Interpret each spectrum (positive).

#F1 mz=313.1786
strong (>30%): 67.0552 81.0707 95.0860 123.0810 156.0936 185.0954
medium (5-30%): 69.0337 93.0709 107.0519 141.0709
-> Ion formula C20H25O3+; adduct and structure open. Retention time: 4.8 min.
Peak assignments: m/z 185.0954 C13H13O+ | m/z 156.0936 C12H12+• | m/z 141.0709 C11H9+ | m/z 123.0810 C8H11O+ | m/z 95.0860 C7H11+ | m/z 93.0709 C7H9+ | m/z 81.0707 C6H9+ | m/z 69.0337 C4H5O+ | m/z 67.0552 C5H7+

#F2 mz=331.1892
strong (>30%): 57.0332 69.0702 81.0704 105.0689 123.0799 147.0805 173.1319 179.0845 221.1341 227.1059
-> Ion formula C20H27O4+; adduct and structure open. Retention time: 4.3 min.
Peak assignments: m/z 227.1059 C15H15O2+ | m/z 173.1319 C13H17+ | m/z 147.0805 C10H11O+ | m/z 123.0799 C8H11O+ | m/z 81.0704 C6H9+ | m/z 69.0702 C5H9+ | m/z 57.0332 C3H5O+

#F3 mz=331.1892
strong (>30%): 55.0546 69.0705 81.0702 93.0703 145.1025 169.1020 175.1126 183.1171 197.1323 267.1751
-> Ion C20H27O4+, likely [M+H]+ of C20H26O4; structure open. Retention time: 5.2 min.
Peak assignments: m/z 267.1751 C19H23O+ (loss of CH2O2 + H2O) | m/z 197.1323 C15H17+ | m/z 183.1171 C14H15+ | m/z 175.1126 C12H15O+ | m/z 169.1020 C13H13+ | m/z 93.0703 C7H9+ | m/z 81.0702 C6H9+ | m/z 69.0705 C5H9+ | m/z 55.0546 C4H7+

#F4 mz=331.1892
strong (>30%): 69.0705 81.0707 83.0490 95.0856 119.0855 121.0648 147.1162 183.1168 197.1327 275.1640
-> Ion formula C20H27O4+; adduct and structure open. Retention time: 5.2 min.
Peak assignments: m/z 275.1640 C17H23O3+ (loss of C3H4O) | m/z 197.1327 C15H17+ | m/z 183.1168 C14H15+ | m/z 147.1162 C11H15+ | m/z 121.0648 C8H9O+ | m/z 119.0855 C9H11+ | m/z 95.0856 C7H11+ | m/z 83.0490 C5H7O+ | m/z 81.0707 C6H9+ | m/z 69.0705 C5H9+

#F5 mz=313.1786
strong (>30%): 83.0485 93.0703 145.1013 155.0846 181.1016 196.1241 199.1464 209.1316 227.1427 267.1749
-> Ion formula C20H25O3+; adduct and structure open. Retention time: 5.2 min.
Peak assignments: m/z 267.1749 C19H23O+ (loss of CH2O2) | m/z 227.1427 C16H19O+ (loss of C4H6O2) | m/z 209.1316 C16H17+ | m/z 196.1241 C15H16+• | m/z 181.1016 C14H13+ | m/z 155.0846 C12H11+ | m/z 145.1013 C11H13+ | m/z 93.0703 C7H9+ | m/z 83.0485 C5H7O+

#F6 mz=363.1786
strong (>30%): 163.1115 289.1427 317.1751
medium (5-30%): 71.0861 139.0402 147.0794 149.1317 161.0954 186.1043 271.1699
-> Ion formula C20H27O6+; adduct and structure open. Retention time: 5.0 min.
Peak assignments: m/z 317.1751 C19H25O4+ (loss of CH2O2) | m/z 289.1427 C17H21O4+ (loss of C3H6O2) | m/z 271.1699 C18H23O2+ (loss of C2H4O4) | m/z 186.1043 C13H14O+• | m/z 163.1115 C11H15O+ | m/z 161.0954 C11H13O+ | m/z 149.1317 C11H17+ | m/z 71.0861 C5H11+

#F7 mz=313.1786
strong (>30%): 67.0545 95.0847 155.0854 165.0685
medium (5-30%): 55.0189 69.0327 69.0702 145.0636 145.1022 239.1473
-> Ion formula C20H25O3+; adduct and structure open. Retention time: 4.6 min.
Peak assignments: m/z 155.0854 C12H11+ | m/z 95.0847 C7H11+ | m/z 69.0702 C5H9+ | m/z 69.0327 C4H5O+ | m/z 67.0545 C5H7+

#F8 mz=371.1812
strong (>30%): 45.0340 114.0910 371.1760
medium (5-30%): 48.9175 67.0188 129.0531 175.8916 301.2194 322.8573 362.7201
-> No annotation. Retention time: 4.5 min.

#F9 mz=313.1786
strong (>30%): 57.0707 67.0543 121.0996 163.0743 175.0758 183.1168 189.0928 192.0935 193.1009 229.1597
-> Ion formula C20H25O3+; adduct and structure open. Retention time: 4.9 min.
Peak assignments: m/z 229.1597 C16H21O+ (loss of C4H4O2) | m/z 193.1009 C15H13+ | m/z 192.0935 C15H12+• | m/z 183.1168 C14H15+ | m/z 175.0758 C11H11O2+ | m/z 67.0543 C5H7+ | m/z 57.0707 C4H9+

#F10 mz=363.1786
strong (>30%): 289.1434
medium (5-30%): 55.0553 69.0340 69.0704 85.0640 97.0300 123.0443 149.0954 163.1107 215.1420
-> Ion formula C20H27O6+; adduct and structure open. Retention time: 4.8 min.
Peak assignments: m/z 289.1434 C17H21O4+ (loss of C3H6O2) | m/z 149.0954 C10H13O+ | m/z 123.0443 C7H7O2+ | m/z 85.0640 C5H9O+ | m/z 69.0704 C5H9+ | m/z 69.0340 C4H5O+

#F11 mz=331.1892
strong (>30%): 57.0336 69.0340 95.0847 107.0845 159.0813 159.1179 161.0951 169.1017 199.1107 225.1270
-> Ion formula C20H27O4+; adduct and structure open. Retention time: 4.7 min.
Peak assignments: m/z 225.1270 C16H17O+ | m/z 169.1017 C13H13+ | m/z 159.0813 C11H11O+ | m/z 95.0847 C7H11+ | m/z 69.0340 C4H5O+ | m/z 57.0336 C3H5O+

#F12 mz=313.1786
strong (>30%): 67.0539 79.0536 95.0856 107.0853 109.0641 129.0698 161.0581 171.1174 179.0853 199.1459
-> Ion formula C20H25O3+; adduct and structure open. Retention time: 4.8 min.
Peak assignments: m/z 179.0853 C14H11+ | m/z 171.1174 C13H15+ | m/z 129.0698 C10H9+ | m/z 109.0641 C7H9O+ | m/z 107.0853 C8H11+ | m/z 95.0856 C7H11+ | m/z 79.0536 C6H7+ | m/z 67.0539 C5H7+

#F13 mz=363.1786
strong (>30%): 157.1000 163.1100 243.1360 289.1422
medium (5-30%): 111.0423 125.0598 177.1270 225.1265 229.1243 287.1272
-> Ion formula C20H27O6+; adduct and structure open. Retention time: 4.8 min.
Peak assignments: m/z 289.1422 C17H21O4+ (loss of C3H6O2) | m/z 287.1272 C17H19O4+ (loss of C3H8O2) | m/z 225.1265 C16H17O+ | m/z 177.1270 C12H17O+ | m/z 125.0598 C7H9O2+

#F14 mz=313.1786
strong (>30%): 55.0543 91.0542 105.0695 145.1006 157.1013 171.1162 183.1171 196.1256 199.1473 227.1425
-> Ion formula C20H25O3+; adduct and structure open. Retention time: 5.3 min.
Peak assignments: m/z 227.1425 C16H19O+ (loss of C4H6O2) | m/z 199.1473 C15H19+ | m/z 196.1256 C15H16+• | m/z 183.1171 C14H15+ | m/z 171.1162 C13H15+ | m/z 157.1013 C12H13+ | m/z 145.1006 C11H13+ | m/z 105.0695 C8H9+ | m/z 91.0542 C7H7+ | m/z 55.0543 C4H7+

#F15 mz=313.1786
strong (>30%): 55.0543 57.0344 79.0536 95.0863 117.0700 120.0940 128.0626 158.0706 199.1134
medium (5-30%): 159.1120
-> Ion formula C20H25O3+; adduct and structure open. Retention time: 4.4 min.
Peak assignments: m/z 128.0626 C10H8+• | m/z 120.0940 C9H12+• | m/z 117.0700 C9H9+ | m/z 95.0863 C7H11+ | m/z 79.0536 C6H7+ | m/z 57.0344 C3H5O+ | m/z 55.0543 C4H7+

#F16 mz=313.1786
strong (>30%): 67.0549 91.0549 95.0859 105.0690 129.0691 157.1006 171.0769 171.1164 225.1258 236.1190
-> Ion formula C20H25O3+; adduct and structure open. Retention time: 4.3 min.
Peak assignments: m/z 236.1190 C17H16O+• | m/z 171.1164 C13H15+ | m/z 157.1006 C12H13+ | m/z 129.0691 C10H9+ | m/z 105.0690 C8H9+ | m/z 95.0859 C7H11+ | m/z 91.0549 C7H7+ | m/z 67.0549 C5H7+
Candidates for C20H28O5 [M+H-2H2O]+, with the chance of each: 0.13 Megathyrin A, C=C1C(=O)C23C(O)C1CCC2C12COC3(O)CC1C(C)(C)CCC2O | 0.05 Effusanin A, C=C1C(=O)C23CC1CCC2C12COC3(O)C(O)C1C(C)(C)CCC2O | 0.03 Pseudoirroratin A, C=C1C(=O)C23C(O)CC4C(C)(C)CCCC45COC(O)(CC1C2O)C53 | 0.79 not listed

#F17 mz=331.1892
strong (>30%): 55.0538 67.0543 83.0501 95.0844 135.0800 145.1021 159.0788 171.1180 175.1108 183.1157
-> Ion formula C20H27O4+; adduct and structure open. Retention time: 5.0 min.
Peak assignments: m/z 175.1108 C12H15O+ | m/z 145.1021 C11H13+ | m/z 135.0800 C9H11O+ | m/z 83.0501 C5H7O+ | m/z 67.0543 C5H7+ | m/z 55.0538 C4H7+

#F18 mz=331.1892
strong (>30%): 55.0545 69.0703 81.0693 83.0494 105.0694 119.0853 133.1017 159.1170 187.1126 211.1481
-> Ion formula C20H27O4+; adduct and structure open. Retention time: 5.2 min.
Peak assignments: m/z 211.1481 C16H19+ | m/z 187.1126 C13H15O+ | m/z 159.1170 C12H15+ | m/z 133.1017 C10H13+ | m/z 119.0853 C9H11+ | m/z 105.0694 C8H9+ | m/z 83.0494 C5H7O+ | m/z 81.0693 C6H9+ | m/z 69.0703 C5H9+ | m/z 55.0545 C4H7+

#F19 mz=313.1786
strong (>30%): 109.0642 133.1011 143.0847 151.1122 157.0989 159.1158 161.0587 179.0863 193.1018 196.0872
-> Ion formula C20H25O3+; adduct and structure open. Retention time: 5.0 min.
Peak assignments: m/z 193.1018 C15H13+ | m/z 179.0863 C14H11+ | m/z 151.1122 C10H15O+ | m/z 143.0847 C11H11+ | m/z 133.1011 C10H13+ | m/z 109.0642 C7H9O+

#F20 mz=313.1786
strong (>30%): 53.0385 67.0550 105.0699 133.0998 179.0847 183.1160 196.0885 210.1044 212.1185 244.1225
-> Ion formula C20H25O3+; adduct and structure open. Retention time: 5.1 min.
Peak assignments: m/z 210.1044 C15H14O+• | m/z 196.0885 C14H12O+• | m/z 183.1160 C14H15+ | m/z 179.0847 C14H11+ | m/z 105.0699 C8H9+ | m/z 67.0550 C5H7+ | m/z 53.0385 C4H5+

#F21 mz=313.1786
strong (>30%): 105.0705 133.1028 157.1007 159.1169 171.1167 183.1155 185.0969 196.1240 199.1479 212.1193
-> Ion formula C20H25O3+; adduct and structure open. Retention time: 5.2 min.
Peak assignments: m/z 212.1193 C15H16O+• | m/z 199.1479 C15H19+ | m/z 196.1240 C15H16+• | m/z 185.0969 C13H13O+ | m/z 171.1167 C13H15+ | m/z 159.1169 C12H15+ | m/z 157.1007 C12H13+ | m/z 105.0705 C8H9+

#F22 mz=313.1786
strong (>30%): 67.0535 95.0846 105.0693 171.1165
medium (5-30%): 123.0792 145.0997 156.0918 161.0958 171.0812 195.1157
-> Ion formula C20H25O3+; adduct and structure open. Retention time: 4.7 min.
Peak assignments: m/z 171.1165 C13H15+ | m/z 171.0812 C12H11O+ | m/z 161.0958 C11H13O+ | m/z 105.0693 C8H9+ | m/z 95.0846 C7H11+ | m/z 67.0535 C5H7+

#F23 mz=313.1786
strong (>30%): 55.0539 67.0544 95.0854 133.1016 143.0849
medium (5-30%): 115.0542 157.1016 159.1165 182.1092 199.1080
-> Ion formula C20H25O3+; adduct and structure open. Retention time: 4.6 min.
Peak assignments: m/z 182.1092 C14H14+• | m/z 159.1165 C12H15+ | m/z 157.1016 C12H13+ | m/z 143.0849 C11H11+ | m/z 133.1016 C10H13+ | m/z 115.0542 C9H7+ | m/z 95.0854 C7H11+ | m/z 67.0544 C5H7+ | m/z 55.0539 C4H7+

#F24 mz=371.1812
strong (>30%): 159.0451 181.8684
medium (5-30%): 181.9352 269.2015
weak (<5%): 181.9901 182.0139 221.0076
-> Unassigned. Retention time: 4.4 min.

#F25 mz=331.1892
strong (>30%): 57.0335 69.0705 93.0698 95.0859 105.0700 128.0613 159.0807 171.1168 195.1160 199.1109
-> Ion formula C20H27O4+; adduct and structure open. Retention time: 4.7 min.
Peak assignments: m/z 199.1109 C14H15O+ | m/z 195.1160 C15H15+ | m/z 171.1168 C13H15+ | m/z 159.0807 C11H11O+ | m/z 128.0613 C10H8+• | m/z 105.0700 C8H9+ | m/z 95.0859 C7H11+ | m/z 93.0698 C7H9+ | m/z 69.0705 C5H9+ | m/z 57.0335 C3H5O+

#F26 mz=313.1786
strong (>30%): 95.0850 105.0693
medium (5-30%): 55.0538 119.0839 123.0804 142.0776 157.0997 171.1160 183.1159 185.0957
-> Ion formula C20H25O3+; adduct and structure open. Retention time: 4.7 min.
Peak assignments: m/z 185.0957 C13H13O+ | m/z 171.1160 C13H15+ | m/z 142.0776 C11H10+• | m/z 123.0804 C8H11O+ | m/z 105.0693 C8H9+ | m/z 95.0850 C7H11+ | m/z 55.0538 C4H7+

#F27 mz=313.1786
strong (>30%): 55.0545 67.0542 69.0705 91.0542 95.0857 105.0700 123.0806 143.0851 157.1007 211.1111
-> Ion formula C20H25O3+; adduct and structure open. Retention time: 4.7 min.
Peak assignments: m/z 211.1111 C15H15O+ | m/z 157.1007 C12H13+ | m/z 143.0851 C11H11+ | m/z 123.0806 C8H11O+ | m/z 105.0700 C8H9+ | m/z 95.0857 C7H11+ | m/z 91.0542 C7H7+ | m/z 69.0705 C5H9+ | m/z 67.0542 C5H7+ | m/z 55.0545 C4H7+

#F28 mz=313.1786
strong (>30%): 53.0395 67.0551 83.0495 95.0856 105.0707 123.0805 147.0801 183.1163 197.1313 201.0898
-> Ion formula C20H25O3+; adduct and structure open. Retention time: 4.5 min.
Peak assignments: m/z 183.1163 C14H15+ | m/z 147.0801 C10H11O+ | m/z 123.0805 C8H11O+ | m/z 105.0707 C8H9+ | m/z 95.0856 C7H11+ | m/z 83.0495 C5H7O+ | m/z 67.0551 C5H7+ | m/z 53.0395 C4H5+

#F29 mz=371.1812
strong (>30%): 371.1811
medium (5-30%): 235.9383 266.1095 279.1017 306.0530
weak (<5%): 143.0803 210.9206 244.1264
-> Unassigned. Retention time: 5.3 min.

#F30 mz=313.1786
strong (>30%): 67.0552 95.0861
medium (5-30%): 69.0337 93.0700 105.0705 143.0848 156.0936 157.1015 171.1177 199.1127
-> Ion formula C20H25O3+; adduct and structure open. Retention time: 4.7 min.
Peak assignments: m/z 199.1127 C14H15O+ | m/z 171.1177 C13H15+ | m/z 157.1015 C12H13+ | m/z 156.0936 C12H12+• | m/z 143.0848 C11H11+ | m/z 105.0705 C8H9+ | m/z 95.0861 C7H11+ | m/z 93.0700 C7H9+ | m/z 69.0337 C4H5O+ | m/z 67.0552 C5H7+

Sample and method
Species: Sandwithia guyanensis
Mass spectrometer: 6520 Quadrupole Time-of-Flight LC/MS
Preparation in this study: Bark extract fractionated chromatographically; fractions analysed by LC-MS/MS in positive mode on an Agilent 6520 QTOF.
This injection: fraction: F14; material: bark
Title: Sandwithia guyanensis extract and fractions
Tags: Sandwithia, Euphorbiaceae
Repository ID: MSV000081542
